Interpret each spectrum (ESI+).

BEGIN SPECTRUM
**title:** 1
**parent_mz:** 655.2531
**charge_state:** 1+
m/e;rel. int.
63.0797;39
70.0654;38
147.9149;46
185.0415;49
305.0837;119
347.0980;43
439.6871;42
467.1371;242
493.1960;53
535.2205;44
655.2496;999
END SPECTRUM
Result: No annotation. It comes off at 12.0 min. Collision energy 30.

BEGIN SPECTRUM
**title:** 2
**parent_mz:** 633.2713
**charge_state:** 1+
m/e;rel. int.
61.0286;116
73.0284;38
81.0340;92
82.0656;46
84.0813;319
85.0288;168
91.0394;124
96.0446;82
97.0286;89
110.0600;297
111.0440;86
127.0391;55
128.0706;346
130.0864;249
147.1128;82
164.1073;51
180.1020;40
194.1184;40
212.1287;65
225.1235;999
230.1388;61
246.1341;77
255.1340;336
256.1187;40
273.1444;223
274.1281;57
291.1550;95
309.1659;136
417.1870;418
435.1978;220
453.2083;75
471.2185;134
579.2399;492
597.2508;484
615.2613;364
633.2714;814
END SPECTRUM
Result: C24H45N2O17+; most likely C24H44N2O17 as [M+H]+. No structure assigned. (p = 0.94). It comes off at 12.1 min. Collision energy 30.
Assigned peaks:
  m/z 633.2714 C24H45N2O17+ precursor
  m/z 615.2613 C24H43N2O16+ (H2O lost)
  m/z 597.2508 C24H41N2O15+ (2 H2O lost)
  m/z 579.2399 C24H39N2O14+ (3 H2O lost)
  m/z 471.2185 C18H35N2O12+ (C6H10O5 lost)
  m/z 453.2083 C18H33N2O11+ (C6H12O6 lost)
  m/z 435.1978 C18H31N2O10+ (C6H14O7 lost)
  m/z 309.1659 C12H25N2O7+
  m/z 291.1550 C12H23N2O6+
  m/z 274.1281 C12H20NO6+
  m/z 273.1444 C12H21N2O5+
  m/z 255.1340 C12H19N2O4+
  m/z 246.1341 C11H20NO5+
  m/z 230.1388 C11H20NO4+
  m/z 225.1235 C11H17N2O3+
  m/z 212.1287 C11H18NO3+
  m/z 194.1184 C11H16NO2+
  m/z 164.1073 C10H14NO+
  m/z 147.1128 C6H15N2O2+
  m/z 130.0864 C6H12NO2+
  m/z 128.0706 C6H10NO2+
  m/z 127.0391 C6H7O3+
  m/z 111.0440 C6H7O2+
  m/z 110.0600 C6H8NO+
  m/z 97.0286 C5H5O2+
  m/z 96.0446 C5H6NO+
  m/z 91.0394 C3H7O3+
  m/z 85.0288 C4H5O2+
  m/z 84.0813 C5H10N+
  m/z 82.0656 C5H8N+
  m/z 81.0340 C5H5O+
  m/z 61.0286 C2H5O2+

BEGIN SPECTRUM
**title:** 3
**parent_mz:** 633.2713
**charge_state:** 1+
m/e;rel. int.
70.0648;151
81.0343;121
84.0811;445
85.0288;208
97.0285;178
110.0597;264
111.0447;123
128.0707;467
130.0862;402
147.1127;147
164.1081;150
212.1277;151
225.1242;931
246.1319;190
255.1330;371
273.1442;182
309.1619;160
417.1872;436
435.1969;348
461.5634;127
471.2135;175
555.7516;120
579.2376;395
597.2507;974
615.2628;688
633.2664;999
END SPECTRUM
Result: Not annotated. It comes off at 12.3 min. Collision energy 30.

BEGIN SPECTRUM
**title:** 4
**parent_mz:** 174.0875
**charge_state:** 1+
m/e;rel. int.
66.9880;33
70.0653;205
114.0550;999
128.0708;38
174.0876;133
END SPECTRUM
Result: Ion formula C6H12N3O3+; adduct and structure open. (p = 0.99). It comes off at 12.4 min. Collision energy 30.
Assigned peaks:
  m/z 174.0876 C6H12N3O3+ precursor
  m/z 114.0550 C5H8NO2+ (CH4N2O lost)
  m/z 70.0653 C4H8N+ (C2H4N2O3 lost)
Chance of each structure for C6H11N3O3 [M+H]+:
  2-oxoarginine, N=C(N)NCCCC(=O)C(=O)O, p=0.41
  not listed, p=0.59

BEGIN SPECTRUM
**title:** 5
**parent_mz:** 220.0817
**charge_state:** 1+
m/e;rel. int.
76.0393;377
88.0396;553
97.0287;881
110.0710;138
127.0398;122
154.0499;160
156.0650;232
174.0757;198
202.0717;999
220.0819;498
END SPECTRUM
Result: Ion formula C8H14NO6+; adduct and structure open. (p = 1.00). It comes off at 12.4 min. Collision energy 30.
Assigned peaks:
  m/z 220.0819 C8H14NO6+ precursor
  m/z 202.0717 C8H12NO5+ (H2O lost)
  m/z 174.0757 C7H12NO4+ (CH2O2 lost)
  m/z 156.0650 C7H10NO3+ (CH2O2 + H2O lost)
  m/z 154.0499 C7H8NO3+ (CH6O3 lost)
  m/z 127.0398 C6H7O3+ (C2H7NO3 lost)
  m/z 97.0287 C5H5O2+ (C3H9NO4 lost)
  m/z 88.0396 C3H6NO2+ (C5H8O4 lost)
  m/z 76.0393 C2H6NO2+ (C6H8O4 lost)

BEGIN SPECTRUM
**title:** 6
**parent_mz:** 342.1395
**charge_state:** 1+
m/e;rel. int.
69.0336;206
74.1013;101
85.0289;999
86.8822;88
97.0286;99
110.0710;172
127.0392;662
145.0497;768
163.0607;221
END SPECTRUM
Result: C12H24NO10+; most likely C12H20O10 as [M+NH4]+. No structure assigned. (p = 0.97). It comes off at 12.4 min. Collision energy 30.
Assigned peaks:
  m/z 163.0607 C6H11O5+ (C6H13NO5 lost)
  m/z 145.0497 C6H9O4+ (C6H15NO6 lost)
  m/z 127.0392 C6H7O3+
  m/z 97.0286 C5H5O2+
  m/z 85.0289 C4H5O2+
  m/z 69.0336 C4H5O+
Chance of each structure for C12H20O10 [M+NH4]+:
  bis-fructose 2',1:2,1'-dianhydride, OCC1OC2(COC3(CO2)OC(CO)C(O)C3O)C(O)C1O, p=0.11
  OCC1OC(O)C(O)C(O)C1OC1OC2COC(C2O)C1O, p=0.10
  OCC1OC2OCC3(OCC(O)C(O)C3O)OC2C(O)C1O, p=0.10
  OCC1OC2OC3C(OC(CO)C(O)C3O)OC2C(O)C1O, p=0.10
  OCC1OC2OCC3(OC(CO)C(O)C3O)OC2C(O)C1O, p=0.09
  not listed, p=0.50

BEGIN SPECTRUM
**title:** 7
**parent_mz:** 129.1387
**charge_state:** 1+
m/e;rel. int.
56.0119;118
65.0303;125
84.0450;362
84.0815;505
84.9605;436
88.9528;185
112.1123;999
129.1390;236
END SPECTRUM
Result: Ion formula C7H17N2+; adduct and structure open. May be an in-source fragment. (p = 1.00). It comes off at 12.4 min. Collision energy 30.
Assigned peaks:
  m/z 129.1390 C7H17N2+ precursor
  m/z 112.1123 C7H14N+ (NH3 lost)
  m/z 84.0815 C5H10N+ (C2H7N lost)

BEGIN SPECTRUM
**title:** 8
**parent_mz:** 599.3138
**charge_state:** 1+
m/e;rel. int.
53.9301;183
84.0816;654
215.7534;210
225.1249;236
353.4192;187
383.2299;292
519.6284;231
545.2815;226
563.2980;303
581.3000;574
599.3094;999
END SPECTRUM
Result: Unassigned. It comes off at 12.4 min. Collision energy 30.

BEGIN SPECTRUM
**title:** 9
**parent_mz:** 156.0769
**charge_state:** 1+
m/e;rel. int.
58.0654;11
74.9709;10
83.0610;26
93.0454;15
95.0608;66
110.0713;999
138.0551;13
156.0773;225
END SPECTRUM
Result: Ion formula C6H10N3O2+; adduct and structure open. (p = 1.00). It comes off at 12.6 min. Collision energy 30.
Assigned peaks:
  m/z 156.0773 C6H10N3O2+ precursor
  m/z 110.0713 C5H8N3+ (CH2O2 lost)
  m/z 95.0608 C5H7N2+ (CH3NO2 lost)

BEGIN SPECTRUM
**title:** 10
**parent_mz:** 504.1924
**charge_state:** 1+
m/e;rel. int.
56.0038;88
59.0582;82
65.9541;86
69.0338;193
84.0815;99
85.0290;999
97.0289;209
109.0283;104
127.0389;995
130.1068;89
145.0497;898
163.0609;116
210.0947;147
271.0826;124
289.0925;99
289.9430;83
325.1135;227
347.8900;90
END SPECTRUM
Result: C18H34NO15+; most likely C18H30O15 as [M+NH4]+. No structure assigned. (p = 0.97). It comes off at 12.6 min. Collision energy 30.
Assigned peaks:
  m/z 325.1135 C12H21O10+ (C6H13NO5 lost)
  m/z 163.0609 C6H11O5+
  m/z 145.0497 C6H9O4+
  m/z 127.0389 C6H7O3+
  m/z 109.0283 C6H5O2+
  m/z 97.0289 C5H5O2+
  m/z 85.0290 C4H5O2+
  m/z 69.0338 C4H5O+

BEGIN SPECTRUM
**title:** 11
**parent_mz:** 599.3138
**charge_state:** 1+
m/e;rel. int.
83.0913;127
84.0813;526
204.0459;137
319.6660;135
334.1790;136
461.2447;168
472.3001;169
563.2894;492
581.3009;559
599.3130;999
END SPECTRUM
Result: No confident match or formula. It comes off at 12.6 min. Collision energy 30.

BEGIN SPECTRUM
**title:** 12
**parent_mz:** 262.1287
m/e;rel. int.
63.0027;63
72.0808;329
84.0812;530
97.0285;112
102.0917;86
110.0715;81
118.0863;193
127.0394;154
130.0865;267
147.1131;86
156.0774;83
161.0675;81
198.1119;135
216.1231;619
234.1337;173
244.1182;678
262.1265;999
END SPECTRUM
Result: Not annotated. It comes off at 12.6 min. Collision energy 30.

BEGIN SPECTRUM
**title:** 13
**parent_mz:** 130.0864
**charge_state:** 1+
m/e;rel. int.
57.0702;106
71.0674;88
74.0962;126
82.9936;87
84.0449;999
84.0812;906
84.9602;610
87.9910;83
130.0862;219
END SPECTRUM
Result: Ion formula C6H12NO2+; adduct and structure open. May be an in-source fragment. (p = 1.00). It comes off at 12.6 min. Collision energy 30.
Assigned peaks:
  m/z 130.0862 C6H12NO2+ precursor
  m/z 84.0812 C5H10N+ (CH2O2 lost)
  m/z 84.0449 C4H6NO+ (C2H6O lost)
  m/z 74.0962 C4H12N+ (C2O2 lost)
  m/z 57.0702 C4H9+ (C2H3NO2 lost)

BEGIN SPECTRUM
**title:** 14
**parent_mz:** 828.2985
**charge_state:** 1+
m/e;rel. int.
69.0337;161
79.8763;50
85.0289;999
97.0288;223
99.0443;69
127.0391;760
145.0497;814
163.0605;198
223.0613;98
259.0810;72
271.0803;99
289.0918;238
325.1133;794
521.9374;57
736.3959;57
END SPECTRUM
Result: C30H54NO25+; most likely C30H50O25 as [M+NH4]+. No structure assigned. (p = 0.98). It comes off at 12.8 min. Collision energy 30.
Assigned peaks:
  m/z 325.1133 C12H21O10+
  m/z 289.0918 C12H17O8+
  m/z 259.0810 C11H15O7+
  m/z 223.0613 C11H11O5+
  m/z 163.0605 C6H11O5+
  m/z 145.0497 C6H9O4+
  m/z 127.0391 C6H7O3+
  m/z 99.0443 C5H7O2+
  m/z 97.0288 C5H5O2+
  m/z 85.0289 C4H5O2+
  m/z 69.0337 C4H5O+

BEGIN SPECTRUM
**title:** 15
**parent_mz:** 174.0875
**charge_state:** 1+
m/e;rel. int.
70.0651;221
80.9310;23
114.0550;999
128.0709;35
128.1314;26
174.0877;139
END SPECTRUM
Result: Ion formula C6H12N3O3+; adduct and structure open. (p = 0.99). It comes off at 12.8 min. Collision energy 30.
Assigned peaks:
  m/z 174.0877 C6H12N3O3+ precursor
  m/z 114.0550 C5H8NO2+ (CH4N2O lost)
  m/z 70.0651 C4H8N+ (C2H4N2O3 lost)
Chance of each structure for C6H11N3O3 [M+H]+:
  2-oxoarginine, N=C(N)NCCCC(=O)C(=O)O, p=0.41
  not listed, p=0.59

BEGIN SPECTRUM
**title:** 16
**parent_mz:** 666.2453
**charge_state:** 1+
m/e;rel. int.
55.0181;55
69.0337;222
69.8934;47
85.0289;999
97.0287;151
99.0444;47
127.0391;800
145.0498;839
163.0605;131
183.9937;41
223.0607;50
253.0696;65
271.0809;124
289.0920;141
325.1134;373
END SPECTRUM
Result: C24H44NO20+; most likely C24H40O20 as [M+NH4]+. No structure assigned. Likely class: Organooxygen compounds. (p = 0.99). It comes off at 13.0 min. Collision energy 30.
Assigned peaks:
  m/z 325.1134 C12H21O10+
  m/z 289.0920 C12H17O8+
  m/z 271.0809 C12H15O7+
  m/z 223.0607 C11H11O5+
  m/z 163.0605 C6H11O5+
  m/z 145.0498 C6H9O4+
  m/z 127.0391 C6H7O3+
  m/z 99.0444 C5H7O2+
  m/z 97.0287 C5H5O2+
  m/z 85.0289 C4H5O2+
  m/z 69.0337 C4H5O+
  m/z 55.0181 C3H3O+
Chance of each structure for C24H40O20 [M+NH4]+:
  Cyclotetraglucose, OCC1OC2OCC3OC(OC4C(O)C(CO)OC(OCC5OC(OC(C1O)C2O)C(O)C(O)C5O)C4O)C(O)C(O)C3O, p=0.07
  OC1C2COC3OC(COC4OC(COC5OC(COC(O2)C(O)C1O)C(O)C(O)C5O)C(O)C(O)C4O)C(O)C(O)C3O, p=0.05
  not listed, p=0.88

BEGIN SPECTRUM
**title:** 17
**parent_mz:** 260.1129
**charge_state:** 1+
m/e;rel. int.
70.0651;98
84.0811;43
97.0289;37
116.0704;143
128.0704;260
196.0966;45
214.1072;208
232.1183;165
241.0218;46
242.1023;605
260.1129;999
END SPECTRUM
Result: Ion formula C11H18NO6+; adduct and structure open. Likely class: Carboxylic acids and derivatives. (p = 1.00). It comes off at 13.0 min. Collision energy 30.
Assigned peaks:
  m/z 260.1129 C11H18NO6+ precursor
  m/z 242.1023 C11H16NO5+ (H2O lost)
  m/z 232.1183 C10H18NO5+ (CO lost)
  m/z 214.1072 C10H16NO4+ (CH2O2 lost)
  m/z 196.0966 C10H14NO3+ (CH2O2 + H2O lost)
  m/z 128.0704 C6H10NO2+ (C5H8O4 lost)
  m/z 116.0704 C5H10NO2+ (C6H8O4 lost)
  m/z 97.0289 C5H5O2+ (C6H13NO4 lost)
  m/z 84.0811 C5H10N+ (C6H8O6 lost)
  m/z 70.0651 C4H8N+ (C7H10O6 lost)

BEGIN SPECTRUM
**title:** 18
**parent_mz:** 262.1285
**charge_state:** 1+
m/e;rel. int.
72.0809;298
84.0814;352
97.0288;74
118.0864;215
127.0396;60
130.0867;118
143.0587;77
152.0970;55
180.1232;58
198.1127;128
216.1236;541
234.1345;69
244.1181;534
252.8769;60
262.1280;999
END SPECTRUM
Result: Ion formula C11H20NO6+; adduct and structure open. Likely class: Carboxylic acids and derivatives. (p = 1.00). It comes off at 13.0 min. Collision energy 30.
Assigned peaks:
  m/z 262.1280 C11H20NO6+ precursor
  m/z 244.1181 C11H18NO5+ (H2O lost)
  m/z 234.1345 C10H20NO5+ (CO lost)
  m/z 216.1236 C10H18NO4+ (CH2O2 lost)
  m/z 198.1127 C10H16NO3+ (CH2O2 + H2O lost)
  m/z 180.1232 C7H18NO4+ (C4H2O2 lost)
  m/z 130.0867 C6H12NO2+ (C5H8O4 lost)
  m/z 127.0396 C6H7O3+ (C5H13NO3 lost)
  m/z 118.0864 C5H12NO2+ (C6H8O4 lost)
  m/z 97.0288 C5H5O2+ (C6H15NO4 lost)
  m/z 84.0814 C5H10N+ (C6H10O6 lost)
  m/z 72.0809 C4H10N+ (C7H10O6 lost)
Chance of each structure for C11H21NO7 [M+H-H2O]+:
  N-(1-Deoxy-1-fructosyl)valine, CC(C)C(NCC1(O)OC(CO)C(O)C1O)C(=O)O, p=0.07
  CC(C)C(NCC(=O)C(O)C(O)C(O)CO)C(=O)O, p=0.07
  N-(1-deoxy-fructopyranos-1-yl)-valine betaine, CC(C)C(NCC1(O)OCC(O)C(O)C1O)C(=O)O, p=0.04
  not listed, p=0.82

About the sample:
MS platform: Thermo Q Exactive HF hybrid Orbitrap
Study design: Mice of the genetically resistant CBA/J strain were switched for two days to a free L-amino acid diet, a casein diet or vivarium chow, without infection. Small intestinal content metabolomics asks how dietary amino acids change the gut metabolome that supports Salmonella Typhimurium colonization.
Run type: pooled QC
This injection: chromatography: HILIC; XBridge BEH Amide (100 x 2.1mm,2.5um); material: Feces
Data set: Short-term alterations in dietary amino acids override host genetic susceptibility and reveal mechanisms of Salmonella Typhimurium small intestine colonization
